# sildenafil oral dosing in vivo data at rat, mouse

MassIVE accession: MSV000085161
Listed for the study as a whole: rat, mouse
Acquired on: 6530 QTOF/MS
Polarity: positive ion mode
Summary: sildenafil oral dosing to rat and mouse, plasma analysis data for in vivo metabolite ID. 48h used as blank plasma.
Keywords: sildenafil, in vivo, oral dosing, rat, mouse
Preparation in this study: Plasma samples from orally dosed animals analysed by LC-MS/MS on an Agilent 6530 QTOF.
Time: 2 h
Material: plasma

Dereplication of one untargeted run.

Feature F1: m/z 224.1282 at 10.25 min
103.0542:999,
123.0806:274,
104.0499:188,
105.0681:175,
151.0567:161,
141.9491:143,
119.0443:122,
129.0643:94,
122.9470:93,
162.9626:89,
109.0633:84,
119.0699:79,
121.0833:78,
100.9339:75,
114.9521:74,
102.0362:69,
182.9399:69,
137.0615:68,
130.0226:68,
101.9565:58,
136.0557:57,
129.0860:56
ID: The ion is C12H18NO3+.
Assigned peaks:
103.0542 C8H7+
104.0499 C7H6N+
119.0699 C5H11O3+

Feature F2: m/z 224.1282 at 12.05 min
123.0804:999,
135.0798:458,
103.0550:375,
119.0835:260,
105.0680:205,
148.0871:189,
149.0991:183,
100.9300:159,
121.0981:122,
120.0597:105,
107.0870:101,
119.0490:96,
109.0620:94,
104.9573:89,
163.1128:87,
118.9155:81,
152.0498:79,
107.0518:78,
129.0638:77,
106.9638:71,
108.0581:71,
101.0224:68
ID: The ion is C12H18NO3+.
Assigned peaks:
103.0550 C8H7+
119.0490 C8H7O+
135.0798 C9H11O+ (loss of C3H7NO2)
163.1128 C11H15O+ (loss of CH3NO2)

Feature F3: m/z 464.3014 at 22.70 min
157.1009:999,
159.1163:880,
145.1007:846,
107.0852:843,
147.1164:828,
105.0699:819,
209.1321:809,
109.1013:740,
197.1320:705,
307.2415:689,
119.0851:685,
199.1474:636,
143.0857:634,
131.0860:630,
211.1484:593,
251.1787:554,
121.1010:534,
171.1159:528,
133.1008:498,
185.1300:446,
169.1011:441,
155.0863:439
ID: The ion is C26H42NO6+.
Assigned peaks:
105.0699 C8H9+
107.0852 C8H11+
109.1013 C8H13+
119.0851 C9H11+
121.1010 C9H13+
131.0860 C10H11+
133.1008 C10H13+
143.0857 C11H11+
145.1007 C11H13+
147.1164 C11H15+
155.0863 C12H11+
157.1009 C12H13+
159.1163 C12H15+
169.1011 C13H13+
197.1320 C15H17+
199.1474 C15H19+
209.1321 C16H17+
211.1484 C16H19+
251.1787 C19H23+
307.2415 C23H31+

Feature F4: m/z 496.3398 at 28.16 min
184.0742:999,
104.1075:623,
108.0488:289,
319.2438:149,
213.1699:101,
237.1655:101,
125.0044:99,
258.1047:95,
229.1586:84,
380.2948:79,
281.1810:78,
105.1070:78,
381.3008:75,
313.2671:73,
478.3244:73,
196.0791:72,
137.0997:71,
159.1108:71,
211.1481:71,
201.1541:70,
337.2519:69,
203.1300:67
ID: Fragments are those of a lysophosphatidylcholine. Mass fits LPC 16:0, C24H50NO7P, as [M+H]+.
Assigned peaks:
104.1075 C5H14NO+
184.0742 C5H15NO4P+
211.1481 C16H19+
229.1586 C16H21O+
381.3008 C23H41O4+

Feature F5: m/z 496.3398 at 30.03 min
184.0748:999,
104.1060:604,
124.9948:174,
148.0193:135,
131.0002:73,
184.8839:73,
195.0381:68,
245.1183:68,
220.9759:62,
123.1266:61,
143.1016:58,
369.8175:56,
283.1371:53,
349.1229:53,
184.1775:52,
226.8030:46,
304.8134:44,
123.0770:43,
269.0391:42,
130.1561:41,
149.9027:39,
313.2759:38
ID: [M+H]+ of LPC 16:0, C24H50NO7P (rule-based lipid annotation).
Assigned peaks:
245.1183 C15H17O3+

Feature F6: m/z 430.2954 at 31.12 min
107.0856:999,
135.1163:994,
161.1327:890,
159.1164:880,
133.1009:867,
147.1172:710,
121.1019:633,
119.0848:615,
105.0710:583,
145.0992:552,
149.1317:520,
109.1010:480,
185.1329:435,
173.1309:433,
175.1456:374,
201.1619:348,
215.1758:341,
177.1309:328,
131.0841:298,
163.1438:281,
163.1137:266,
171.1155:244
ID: The ion is C26H40NO4+. Another ion of the same compound would help confirm this.
Assigned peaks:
107.0856 C8H11+
109.1010 C8H13+
119.0848 C9H11+
121.1019 C9H13+
133.1009 C10H13+
135.1163 C10H15+
147.1172 C11H15+
149.1317 C11H17+
159.1164 C12H15+
161.1327 C12H17+
185.1329 C14H17+

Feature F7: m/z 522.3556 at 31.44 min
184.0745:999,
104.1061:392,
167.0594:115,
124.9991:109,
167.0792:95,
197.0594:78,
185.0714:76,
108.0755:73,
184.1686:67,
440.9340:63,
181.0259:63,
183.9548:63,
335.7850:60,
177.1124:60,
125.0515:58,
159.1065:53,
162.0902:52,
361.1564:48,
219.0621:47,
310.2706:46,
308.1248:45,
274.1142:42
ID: lysophosphatidylcholine; LPC 18:1; C26H52NO7P; [M+H]+.
Assigned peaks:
104.1061 C5H14NO+
124.9991 C2H6O4P+
181.0259 C5H10O5P+
184.0745 C5H15NO4P+
197.0594 C13H9O2+
219.0621 C5H16O7P+

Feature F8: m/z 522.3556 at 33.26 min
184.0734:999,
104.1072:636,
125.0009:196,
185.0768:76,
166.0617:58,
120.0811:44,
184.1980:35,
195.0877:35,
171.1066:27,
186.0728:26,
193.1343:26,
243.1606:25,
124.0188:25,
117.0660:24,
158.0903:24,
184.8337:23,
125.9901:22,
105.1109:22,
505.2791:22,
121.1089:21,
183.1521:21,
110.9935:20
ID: Fragments are those of a lysophosphatidylcholine. Mass fits LPC 18:1, C26H52NO7P, as [M+H]+.
Assigned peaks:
104.1072 C5H14NO+
120.0811 C8H10N+
125.0009 C2H6O4P+
184.0734 C5H15NO4P+

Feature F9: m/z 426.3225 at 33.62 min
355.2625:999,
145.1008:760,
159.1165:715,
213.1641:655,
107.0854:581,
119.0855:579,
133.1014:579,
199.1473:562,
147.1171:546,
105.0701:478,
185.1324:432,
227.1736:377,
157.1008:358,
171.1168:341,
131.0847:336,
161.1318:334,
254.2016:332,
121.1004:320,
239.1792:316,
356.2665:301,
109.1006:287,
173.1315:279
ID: cholic acid, CC(CCC(=O)O)C1CCC2C3C(O)CC4CC(O)CCC4(C)C3CC(O)C12C or a close isomer (C24H40O5, [M+NH4]+). Likely class: Steroids and steroid derivatives.
Assigned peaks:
105.0701 C8H9+
107.0854 C8H11+
109.1006 C8H13+
119.0855 C9H11+
121.1004 C9H13+
131.0847 C10H11+
133.1014 C10H13+
145.1008 C11H13+
147.1171 C11H15+
157.1008 C12H13+
159.1165 C12H15+
161.1318 C12H17+
171.1168 C13H15+
185.1324 C14H17+
213.1641 C16H21+
355.2625 C24H35O2+ (loss of H9NO3)

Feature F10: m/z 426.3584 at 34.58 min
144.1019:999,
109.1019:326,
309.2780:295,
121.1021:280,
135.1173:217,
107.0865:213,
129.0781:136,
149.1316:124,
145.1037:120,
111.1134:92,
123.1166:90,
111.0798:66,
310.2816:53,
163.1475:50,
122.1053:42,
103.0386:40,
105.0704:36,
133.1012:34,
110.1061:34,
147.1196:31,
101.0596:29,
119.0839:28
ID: The ion is C25H48NO4+. Likely class: Fatty Acyls.
Assigned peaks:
103.0386 C4H7O3+
107.0865 C8H11+
109.1019 C8H13+
111.0798 C7H11O+
121.1021 C9H13+
123.1166 C9H15+
135.1173 C10H15+
144.1019 C7H14NO2+
163.1475 C12H19+

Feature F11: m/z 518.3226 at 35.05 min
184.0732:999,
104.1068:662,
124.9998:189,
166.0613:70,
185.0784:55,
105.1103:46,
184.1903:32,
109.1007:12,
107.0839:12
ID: Level 3: LPC 18:3 | C26H48NO7P | [M+H]+. Double-bond position and branching are not determined.
Assigned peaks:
104.1068 C5H14NO+
124.9998 C2H6O4P+
184.0732 C5H15NO4P+

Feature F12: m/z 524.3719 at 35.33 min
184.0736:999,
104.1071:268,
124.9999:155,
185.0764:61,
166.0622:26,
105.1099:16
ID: lysophosphatidylcholine; LPC 18:0; C26H54NO7P; [M+H]+. Branching and the place of the chain on the backbone are not determined.
Assigned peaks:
104.1071 C5H14NO+
124.9999 C2H6O4P+
184.0736 C5H15NO4P+

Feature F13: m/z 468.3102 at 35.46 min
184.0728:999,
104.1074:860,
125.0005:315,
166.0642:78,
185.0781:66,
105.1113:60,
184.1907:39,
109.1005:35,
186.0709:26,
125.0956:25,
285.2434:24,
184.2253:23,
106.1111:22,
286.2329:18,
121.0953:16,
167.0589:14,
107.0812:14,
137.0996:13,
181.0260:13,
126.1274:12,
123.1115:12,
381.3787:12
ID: [M+H]+ of LPC 14:0, C22H46NO7P (rule-based lipid annotation). The spectrum gives chain length, not branching or attachment site.
Assigned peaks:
104.1074 C5H14NO+
125.0005 C2H6O4P+
184.0728 C5H15NO4P+

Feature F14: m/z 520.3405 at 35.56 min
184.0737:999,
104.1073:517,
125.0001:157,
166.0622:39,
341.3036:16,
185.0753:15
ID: [M+H]+ of LPC 18:2, C26H50NO7P (rule-based lipid annotation). The chain is known only by its carbons and double bonds.
Assigned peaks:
104.1073 C5H14NO+
125.0001 C2H6O4P+
184.0737 C5H15NO4P+

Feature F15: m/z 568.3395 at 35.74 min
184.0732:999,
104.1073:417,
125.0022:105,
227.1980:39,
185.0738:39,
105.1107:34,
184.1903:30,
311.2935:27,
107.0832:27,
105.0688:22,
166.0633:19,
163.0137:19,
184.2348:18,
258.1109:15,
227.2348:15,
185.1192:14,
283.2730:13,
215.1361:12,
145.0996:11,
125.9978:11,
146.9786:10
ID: lysophosphatidylcholine; LPC 22:6; C30H50NO7P; [M+H]+.
Assigned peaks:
104.1073 C5H14NO+
184.0732 C5H15NO4P+

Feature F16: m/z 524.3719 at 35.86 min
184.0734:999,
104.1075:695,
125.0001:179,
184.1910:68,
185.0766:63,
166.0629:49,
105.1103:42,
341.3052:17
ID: [M+H]+ of LPC 18:0, C26H54NO7P (rule-based lipid annotation).
Assigned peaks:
104.1075 C5H14NO+
125.0001 C2H6O4P+
166.0629 C5H13NO3P+
184.0734 C5H15NO4P+

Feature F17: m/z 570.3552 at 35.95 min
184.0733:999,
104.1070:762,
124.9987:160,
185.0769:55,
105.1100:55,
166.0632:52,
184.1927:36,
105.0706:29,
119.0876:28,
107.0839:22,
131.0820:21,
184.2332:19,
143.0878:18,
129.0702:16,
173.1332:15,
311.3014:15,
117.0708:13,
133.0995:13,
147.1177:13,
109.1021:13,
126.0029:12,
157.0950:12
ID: LPC 22:5, C30H52NO7P, [M+H]+; lysophosphatidylcholine by its class-specific fragments.
Assigned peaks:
104.1070 C5H14NO+
166.0632 C5H13NO3P+
184.0733 C5H15NO4P+

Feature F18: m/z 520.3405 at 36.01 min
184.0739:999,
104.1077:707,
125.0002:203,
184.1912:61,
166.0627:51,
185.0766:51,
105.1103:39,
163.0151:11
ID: [M+H]+ of LPC 18:2, C26H50NO7P (rule-based lipid annotation).
Assigned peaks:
104.1077 C5H14NO+
125.0002 C2H6O4P+
166.0627 C5H13NO3P+
184.0739 C5H15NO4P+

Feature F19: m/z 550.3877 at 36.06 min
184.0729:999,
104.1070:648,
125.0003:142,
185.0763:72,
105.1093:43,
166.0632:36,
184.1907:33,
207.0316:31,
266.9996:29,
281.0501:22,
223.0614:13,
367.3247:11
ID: [M+H]+ of LPC 20:1, C28H56NO7P (rule-based lipid annotation).
Assigned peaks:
104.1070 C5H14NO+
125.0003 C2H6O4P+
184.0729 C5H15NO4P+

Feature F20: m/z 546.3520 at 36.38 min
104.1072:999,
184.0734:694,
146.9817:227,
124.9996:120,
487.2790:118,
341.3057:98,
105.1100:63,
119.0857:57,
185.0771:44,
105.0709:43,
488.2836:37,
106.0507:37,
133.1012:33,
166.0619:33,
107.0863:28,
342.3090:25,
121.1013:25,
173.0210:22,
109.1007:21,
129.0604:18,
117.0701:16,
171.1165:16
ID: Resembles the [M+Na]+ spectrum of LPC 14:0 (m/z 490.2904); the precursor differs by +C4H8. (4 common, 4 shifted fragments) So [M+Na]+ of C26H54NO7P. Treat the relationship as a lead only.
Assigned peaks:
104.1072 C5H14NO+
109.1007 C8H13+
146.9817 C2H5NaO4P+
341.3057 C21H41O3+
487.2790 C23H45NaO7P+ (loss of C3H9N)
